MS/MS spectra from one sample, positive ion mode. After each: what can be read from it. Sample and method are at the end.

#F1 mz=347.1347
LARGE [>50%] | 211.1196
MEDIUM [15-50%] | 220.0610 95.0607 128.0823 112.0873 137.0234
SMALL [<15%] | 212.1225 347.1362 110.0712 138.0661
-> Ion C16H19N4O5+, likely [M+H]+ of C16H18N4O5; structure open. Class: Carboxylic acids and derivatives. Confidence 0.90. Eluted at 169 s.
Possible structures for C16H18N4O5 [M+H]+ (probability): CC1OC(c2cccc(O)c2O)=NC1C(=O)N(O)CCc1c[nH]cn1, p=0.30 | OPV, CC1ON(CCc2cnc[nH]2)C(=O)C1NC(=O)c1cccc(O)c1O, p=0.23 | not listed, p=0.47
Annotated peaks: 95.0607 = C5H7N2+ | 110.0712 = C5H8N3+ | 112.0873 = C5H10N3+ | 128.0823 = C5H10N3O+ | 137.0234 = C7H5O3+ | 138.0661 = C6H8N3O+ | 211.1196 = C9H15N4O2+ loss of C7H4O3 | 220.0610 = C11H10NO4+ loss of C5H9N3O | 347.1362 = C16H19N4O5+ precursor

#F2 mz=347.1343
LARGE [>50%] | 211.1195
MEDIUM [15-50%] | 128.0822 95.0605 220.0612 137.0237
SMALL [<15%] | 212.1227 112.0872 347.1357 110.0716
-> Ion C16H19N4O5+, likely [M+H]+ of C16H18N4O5; structure open. Class: Carboxylic acids and derivatives. Confidence 0.91. Eluted at 224 s.
Possible structures for C16H18N4O5 [M+H]+ (probability): CC1OC(c2cccc(O)c2O)=NC1C(=O)N(O)CCc1c[nH]cn1, p=0.30 | OPV, CC1ON(CCc2cnc[nH]2)C(=O)C1NC(=O)c1cccc(O)c1O, p=0.23 | not listed, p=0.47
Annotated peaks: 95.0605 = C5H7N2+ | 110.0716 = C5H8N3+ | 112.0872 = C5H10N3+ | 128.0822 = C5H10N3O+ | 137.0237 = C7H5O3+ | 211.1195 = C9H15N4O2+ loss of C7H4O3 | 220.0612 = C11H10NO4+ loss of C5H9N3O | 347.1357 = C16H19N4O5+ precursor

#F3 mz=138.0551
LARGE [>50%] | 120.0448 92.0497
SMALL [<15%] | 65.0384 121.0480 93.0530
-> The ion is C7H8NO2+. Class: Benzene and substituted derivatives. Confidence 1.00. Eluted at 64 s.
Annotated peaks: 65.0384 = C5H5+ loss of C2H3NO2 | 92.0497 = C6H6N+ loss of CH2O2 | 120.0448 = C7H6NO+ loss of H2O

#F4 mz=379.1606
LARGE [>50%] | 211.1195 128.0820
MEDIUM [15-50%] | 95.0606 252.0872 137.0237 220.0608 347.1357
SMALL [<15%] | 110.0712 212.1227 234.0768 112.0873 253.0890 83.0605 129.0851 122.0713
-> Ion C17H23N4O6+, likely [M+H]+ of C17H22N4O6; structure open. Confidence 0.97. Eluted at 436 s.
Annotated peaks: 83.0605 = C4H7N2+ | 95.0606 = C5H7N2+ | 110.0712 = C5H8N3+ | 112.0873 = C5H10N3+ | 122.0713 = C6H8N3+ | 128.0820 = C5H10N3O+ | 137.0237 = C7H5O3+ | 211.1195 = C9H15N4O2+ loss of C8H8O4 | 220.0608 = C11H10NO4+ loss of C6H13N3O2 | 234.0768 = C12H12NO4+ loss of C5H11N3O2 | 252.0872 = C12H14NO5+ loss of C5H9N3O | 347.1357 = C16H19N4O5+ loss of CH4O

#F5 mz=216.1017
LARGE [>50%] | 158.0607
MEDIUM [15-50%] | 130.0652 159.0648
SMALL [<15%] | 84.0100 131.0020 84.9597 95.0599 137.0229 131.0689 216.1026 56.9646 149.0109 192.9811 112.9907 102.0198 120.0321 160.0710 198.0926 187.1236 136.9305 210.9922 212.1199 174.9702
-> Ion C13H14NO2+, likely [M+H]+ of C13H13NO2; structure open. Confidence 0.91. Eluted at 290 s.
Annotated peaks: 130.0652 = C9H8N+ loss of C4H6O2 | 158.0607 = C10H8NO+ loss of C3H6O | 198.0926 = C13H12NO+ loss of H2O | 216.1026 = C13H14NO2+ precursor

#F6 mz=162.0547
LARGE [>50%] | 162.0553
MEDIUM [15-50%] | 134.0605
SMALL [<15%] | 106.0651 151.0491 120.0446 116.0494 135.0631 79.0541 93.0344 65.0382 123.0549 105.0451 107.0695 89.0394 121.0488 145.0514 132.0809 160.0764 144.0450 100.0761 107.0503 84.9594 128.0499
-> Ion C9H8NO2+, likely [M+H]+ of C9H7NO2; structure open. Confidence 0.90. Eluted at 336 s.
Annotated peaks: 65.0382 = C5H5+ loss of C4H3NO2 | 79.0541 = C6H7+ loss of C3HNO2 | 89.0394 = C7H5+ loss of C2H3NO2 | 93.0344 = C6H5O+ loss of C3H3NO | 106.0651 = C7H8N+ loss of C2O2 | 107.0503 = C7H7O+ loss of C2HNO | 116.0494 = C8H6N+ loss of CH2O2 | 120.0446 = C7H6NO+ loss of C2H2O | 134.0605 = C8H8NO+ loss of CO | 144.0450 = C9H6NO+ loss of H2O | 162.0553 = C9H8NO2+ precursor

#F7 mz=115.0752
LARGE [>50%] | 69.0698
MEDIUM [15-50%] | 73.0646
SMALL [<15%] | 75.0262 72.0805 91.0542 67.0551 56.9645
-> Ion C6H11O2+, likely [M+H]+ of C6H10O2; structure open. Class: Lactones. Confidence 0.93. Eluted at 452 s.
Possible structures for C6H10O2 [M+H]+ (probability): Caprolactone, O=C1CCCCCO1, p=0.31 | 5-Hexanolide, CC1CCCC(=O)O1, p=0.05 | Gamma-Caprolactone, CCC1CCC(=O)O1, p=0.04 | not listed, p=0.60
Annotated peaks: 67.0551 = C5H7+ loss of CH4O2 | 69.0698 = C5H9+ loss of CH2O2 | 73.0646 = C4H9O+ loss of C2H2O

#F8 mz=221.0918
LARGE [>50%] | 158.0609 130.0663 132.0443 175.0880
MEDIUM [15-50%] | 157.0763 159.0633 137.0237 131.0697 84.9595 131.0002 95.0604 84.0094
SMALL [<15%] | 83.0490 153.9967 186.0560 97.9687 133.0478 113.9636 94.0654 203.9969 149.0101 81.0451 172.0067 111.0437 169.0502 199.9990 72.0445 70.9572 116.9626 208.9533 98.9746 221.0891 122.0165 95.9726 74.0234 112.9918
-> The ion is C11H13N2O3+. Confidence 0.92. Eluted at 271 s.
Possible structures for C11H12N2O3 [M+H]+ (probability): 2-hydroxy-tryptophan, NC(Cc1c(O)[nH]c2ccccc12)C(=O)O, p=0.19 | Oxindolylalanine, NC(CC1C(=O)Nc2ccccc21)C(=O)O, p=0.06 | not listed, p=0.75
Annotated peaks: 72.0445 = C3H6NO+ loss of C8H7NO2 | 74.0234 = C2H4NO2+ loss of C9H9NO | 81.0451 = C4H5N2+ loss of C7H8O3 | 83.0490 = C5H7O+ loss of C6H6N2O2 | 94.0654 = C6H8N+ loss of C5H5NO3 | 95.0604 = C5H7N2+ loss of C6H6O3 | 111.0437 = C6H7O2+ loss of C5H6N2O | 130.0663 = C9H8N+ loss of C2H5NO3 | 132.0443 = C8H6NO+ loss of C3H7NO2 | 137.0237 = C7H5O3+ loss of C4H8N2 | 157.0763 = C10H9N2+ loss of CH2O2 + H2O | 158.0609 = C10H8NO+ loss of CH5NO2 | 186.0560 = C11H8NO2+ loss of H2O + NH3

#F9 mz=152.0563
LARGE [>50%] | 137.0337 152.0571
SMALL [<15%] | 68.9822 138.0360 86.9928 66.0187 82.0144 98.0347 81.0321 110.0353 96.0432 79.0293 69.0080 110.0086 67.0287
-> The ion is C5H6N5O+. Confidence 0.98. Eluted at 427 s.
Annotated peaks: 67.0287 = C3H3N2+ loss of C2H3N3O | 69.0080 = C2HN2O+ loss of C3H5N3 | 79.0293 = C4H3N2+ loss of CH3N3O | 98.0347 = C3H4N3O+ loss of C2H2N2 | 110.0353 = C4H4N3O+ loss of CH2N2 | 152.0571 = C5H6N5O+ precursor

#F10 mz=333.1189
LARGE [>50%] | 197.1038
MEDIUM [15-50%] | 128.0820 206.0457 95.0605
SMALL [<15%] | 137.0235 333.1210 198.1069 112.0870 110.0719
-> Ion C15H17N4O5+, likely [M+H]+ of C15H16N4O5; structure open. Class: Carboxylic acids and derivatives. Confidence 0.97. Eluted at 328 s.
Possible structures for C15H16N4O5 [M+H]+ (probability): O=C(NC1CON(CCc2cnc[nH]2)C1=O)c1cccc(O)c1O, p=0.35 | O=C(C1COC(c2cccc(O)c2O)=N1)N(O)CCc1cnc[nH]1 (in silico), p=0.05 | not listed, p=0.60
Annotated peaks: 95.0605 = C5H7N2+ | 110.0719 = C5H8N3+ | 112.0870 = C5H10N3+ | 128.0820 = C5H10N3O+ | 137.0235 = C7H5O3+ loss of C8H12N4O2 | 197.1038 = C8H13N4O2+ loss of C7H4O3 | 206.0457 = C10H8NO4+ loss of C5H9N3O | 333.1210 = C15H17N4O5+ precursor

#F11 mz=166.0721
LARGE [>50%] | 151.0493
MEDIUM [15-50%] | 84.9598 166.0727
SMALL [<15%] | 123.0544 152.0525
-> Ion C6H8N5O+, likely [M+H]+ of C6H7N5O; structure open. Confidence 0.93. Eluted at 328 s.
Annotated peaks: 151.0493 = C5H5N5O+• | 166.0727 = C6H8N5O+ precursor

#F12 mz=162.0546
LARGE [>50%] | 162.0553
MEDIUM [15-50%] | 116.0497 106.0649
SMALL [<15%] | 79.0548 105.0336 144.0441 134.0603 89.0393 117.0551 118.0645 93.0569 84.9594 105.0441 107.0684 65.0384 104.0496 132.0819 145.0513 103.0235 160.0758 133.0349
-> Ion C9H8NO2+, likely [M+H]+ of C9H7NO2; structure open. Confidence 0.89. Eluted at 379 s.
Annotated peaks: 65.0384 = C5H5+ loss of C4H3NO2 | 79.0548 = C6H7+ loss of C3HNO2 | 89.0393 = C7H5+ loss of C2H3NO2 | 104.0496 = C7H6N+ loss of C2H2O2 | 105.0336 = C7H5O+ loss of C2H3NO | 106.0649 = C7H8N+ loss of C2O2 | 116.0497 = C8H6N+ loss of CH2O2 | 118.0645 = C8H8N+ loss of CO2 | 134.0603 = C8H8NO+ loss of CO | 144.0441 = C9H6NO+ loss of H2O | 162.0553 = C9H8NO2+ precursor

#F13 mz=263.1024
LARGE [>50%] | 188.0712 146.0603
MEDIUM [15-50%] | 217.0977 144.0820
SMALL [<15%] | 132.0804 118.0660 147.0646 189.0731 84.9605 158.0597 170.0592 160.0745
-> Ion C13H15N2O4+, likely [M+H]+ of C13H14N2O4; structure open. Class: Indoles and derivatives. Confidence 0.96. Eluted at 353 s.
Possible structures for C13H14N2O4 [M+H]+ (probability): Konbamidin, O=C(O)CNC(Cc1c[nH]c2ccccc12)C(=O)O, p=0.30 | not listed, p=0.70
Annotated peaks: 118.0660 = C8H8N+ loss of C5H7NO4 | 132.0804 = C9H10N+ loss of C4H5NO4 | 144.0820 = C10H10N+ loss of C3H5NO4 | 146.0603 = C9H8NO+ loss of C4H7NO3 | 158.0597 = C10H8NO+ loss of C3H7NO3 | 188.0712 = C11H10NO2+ loss of C2H5NO2 | 217.0977 = C12H13N2O2+ loss of CH2O2

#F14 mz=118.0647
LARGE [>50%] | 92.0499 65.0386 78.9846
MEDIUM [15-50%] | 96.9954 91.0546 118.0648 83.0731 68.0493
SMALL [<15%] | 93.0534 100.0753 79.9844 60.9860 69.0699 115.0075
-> The ion is C8H8N+. Confidence 1.00. Eluted at 344 s.
Annotated peaks: 65.0386 = C5H5+ loss of C3H3N | 68.0493 = C4H6N+ loss of C4H2 | 91.0546 = C7H7+ loss of HCN | 92.0499 = C6H6N+ loss of C2H2 | 118.0648 = C8H8N+ precursor

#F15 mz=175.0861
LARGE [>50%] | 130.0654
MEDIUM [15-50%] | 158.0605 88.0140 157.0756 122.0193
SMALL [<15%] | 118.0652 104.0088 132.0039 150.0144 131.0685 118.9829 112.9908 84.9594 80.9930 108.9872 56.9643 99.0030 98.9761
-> The ion is C10H11N2O+. Confidence 0.91. Eluted at 347 s.
Annotated peaks: 118.0652 = C8H8N+ loss of C2H3NO | 130.0654 = C9H8N+ loss of CH3NO | 157.0756 = C10H9N2+ loss of H2O | 158.0605 = C10H8NO+ loss of NH3

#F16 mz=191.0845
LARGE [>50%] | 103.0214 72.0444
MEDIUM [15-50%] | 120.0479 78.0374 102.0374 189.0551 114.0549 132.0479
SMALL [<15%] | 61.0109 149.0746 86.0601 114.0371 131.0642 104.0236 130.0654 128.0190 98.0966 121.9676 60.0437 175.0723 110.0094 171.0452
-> Ion C7H15N2O2S+, likely [M+H]+ of C7H14N2O2S; structure open. Class: Carboxylic acids and derivatives. Confidence 0.98. Eluted at 445 s.
Annotated peaks: 60.0437 = C2H6NO+ loss of C5H9NOS | 61.0109 = C2H5S+ loss of C5H10N2O2 | 72.0444 = C3H6NO+ loss of C4H9NOS | 78.0374 = C2H8NS+ loss of C5H7NO2 | 86.0601 = C4H8NO+ loss of C3H7NOS | 98.0966 = C6H12N+ loss of CH3NO2S | 102.0374 = C4H8NS+ loss of C3H7NO2 | 103.0214 = C4H7OS+ loss of C3H8N2O | 114.0371 = C5H8NS+ loss of C2H7NO2 | 114.0549 = C5H8NO2+ loss of C2H7NS | 120.0479 = C4H10NOS+ loss of C3H5NO | 131.0642 = C5H11N2S+ loss of C2H4O2 | 132.0479 = C5H10NOS+ loss of C2H5NO | 149.0746 = C5H13N2OS+ loss of C2H2O

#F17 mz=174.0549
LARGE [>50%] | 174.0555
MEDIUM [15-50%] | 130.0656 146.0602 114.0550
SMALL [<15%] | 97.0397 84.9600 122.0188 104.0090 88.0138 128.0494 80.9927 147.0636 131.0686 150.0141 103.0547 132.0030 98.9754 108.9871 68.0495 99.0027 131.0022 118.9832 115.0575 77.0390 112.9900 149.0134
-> Ion C10H8NO2+, likely [M+H]+ of C10H7NO2; structure open. Confidence 0.96. Eluted at 220 s.
Annotated peaks: 77.0390 = C6H5+ loss of C4H3NO2 | 103.0547 = C8H7+ loss of C2HNO2 | 128.0494 = C9H6N+ loss of CH2O2 | 130.0656 = C9H8N+ loss of CO2 | 146.0602 = C9H8NO+ loss of CO | 174.0555 = C10H8NO2+ precursor

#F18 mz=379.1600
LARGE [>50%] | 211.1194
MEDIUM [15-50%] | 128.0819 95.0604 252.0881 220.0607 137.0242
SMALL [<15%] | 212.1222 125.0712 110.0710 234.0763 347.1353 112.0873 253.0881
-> Ion C17H23N4O6+, likely [M+H]+ of C17H22N4O6; structure open. Confidence 0.97. Eluted at 365 s.
Annotated peaks: 95.0604 = C5H7N2+ | 110.0710 = C5H8N3+ | 112.0873 = C5H10N3+ | 125.0712 = C6H9N2O+ | 128.0819 = C5H10N3O+ | 137.0242 = C7H5O3+ | 211.1194 = C9H15N4O2+ loss of C8H8O4 | 220.0607 = C11H10NO4+ loss of C6H13N3O2 | 234.0763 = C12H12NO4+ loss of C5H11N3O2 | 252.0881 = C12H14NO5+ loss of C5H9N3O | 347.1353 = C16H19N4O5+ loss of CH4O

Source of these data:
Sample origin: Pseudomonas putida
Instrument: maXis
Study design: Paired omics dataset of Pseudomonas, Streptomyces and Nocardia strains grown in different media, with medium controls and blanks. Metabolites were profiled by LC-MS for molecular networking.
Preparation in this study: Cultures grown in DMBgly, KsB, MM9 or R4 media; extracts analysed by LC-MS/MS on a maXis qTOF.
Strain: BW11M1
Medium: DMBgly
Study: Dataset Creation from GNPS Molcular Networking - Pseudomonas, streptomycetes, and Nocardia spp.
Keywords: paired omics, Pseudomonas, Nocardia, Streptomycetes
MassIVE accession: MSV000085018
